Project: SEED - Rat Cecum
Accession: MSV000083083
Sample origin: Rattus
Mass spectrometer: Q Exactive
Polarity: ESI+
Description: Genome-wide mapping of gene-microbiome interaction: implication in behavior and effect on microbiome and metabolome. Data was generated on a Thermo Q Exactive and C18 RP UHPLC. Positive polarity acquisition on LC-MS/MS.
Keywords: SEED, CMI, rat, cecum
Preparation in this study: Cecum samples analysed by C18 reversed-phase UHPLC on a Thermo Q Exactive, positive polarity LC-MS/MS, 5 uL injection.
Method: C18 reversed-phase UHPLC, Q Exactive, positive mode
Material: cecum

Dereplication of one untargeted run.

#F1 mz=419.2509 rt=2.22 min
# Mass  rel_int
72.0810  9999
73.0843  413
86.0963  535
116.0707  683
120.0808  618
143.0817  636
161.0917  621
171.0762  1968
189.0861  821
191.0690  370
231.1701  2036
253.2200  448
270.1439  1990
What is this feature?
C18H35N4O7+; most likely C18H34N4O7 as [M+H]+. No structure assigned. (p = 0.96).
Assigned peaks: m/z 72.0810 C4H10N+; m/z 86.0963 C5H12N+; m/z 116.0707 C5H10NO2+; m/z 120.0808 C8H10N+; m/z 143.0817 C6H11N2O2+; m/z 161.0917 C6H13N2O3+; m/z 171.0762 C7H11N2O3+; m/z 189.0861 C7H13N2O4+; m/z 231.1701 C11H23N2O3+; m/z 270.1439 C12H20N3O4+
Possible structures for C18H34N4O7 [M+H]+ (probability): 22% CC(C)CC(NC(=O)C(NC(=O)C(NC(=O)C(N)CO)C(C)O)C(C)C)C(=O)O; 3% CCC(C)C(NC(=O)C(NC(=O)C(NC(=O)C(N)CO)C(C)O)C(C)C)C(=O)O (in silico); 75% none of these

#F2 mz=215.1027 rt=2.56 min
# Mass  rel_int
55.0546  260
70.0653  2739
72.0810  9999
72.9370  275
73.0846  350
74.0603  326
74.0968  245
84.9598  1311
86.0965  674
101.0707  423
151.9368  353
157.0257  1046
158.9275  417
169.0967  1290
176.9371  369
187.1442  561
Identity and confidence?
Composition C9H15N2O4+; not identified further. Likely class: Carboxylic acids and derivatives. (p = 0.99).
Assigned peaks: m/z 70.0653 C4H8N+; m/z 72.0810 C4H10N+; m/z 86.0965 C5H12N+; m/z 101.0707 C4H9N2O+; m/z 169.0967 C8H13N2O2+ loss of CH2O2

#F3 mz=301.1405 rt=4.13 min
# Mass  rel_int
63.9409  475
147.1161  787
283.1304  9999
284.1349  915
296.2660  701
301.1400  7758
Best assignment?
Composition C16H22NaO4+; not identified further. (p = 0.90).
Assigned peaks: m/z 147.1161 C11H15+; m/z 283.1304 C16H20NaO3+ loss of H2O; m/z 301.1400 precursor

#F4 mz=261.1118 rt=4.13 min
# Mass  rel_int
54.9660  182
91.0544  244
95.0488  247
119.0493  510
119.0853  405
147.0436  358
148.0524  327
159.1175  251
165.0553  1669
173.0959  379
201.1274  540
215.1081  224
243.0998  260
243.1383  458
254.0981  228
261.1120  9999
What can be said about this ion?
Composition C15H17O4+; not identified further. (p = 0.99).
Assigned peaks: m/z 91.0544 C7H7+; m/z 95.0488 C6H7O+; m/z 119.0493 C8H7O+; m/z 119.0853 C9H11+; m/z 147.0436 C9H7O2+; m/z 148.0524 C9H8O2+•; m/z 159.1175 C12H15+; m/z 165.0553 C9H9O3+ loss of C6H8O; m/z 173.0959 C12H13O+ loss of C3H4O3; m/z 261.1120 precursor
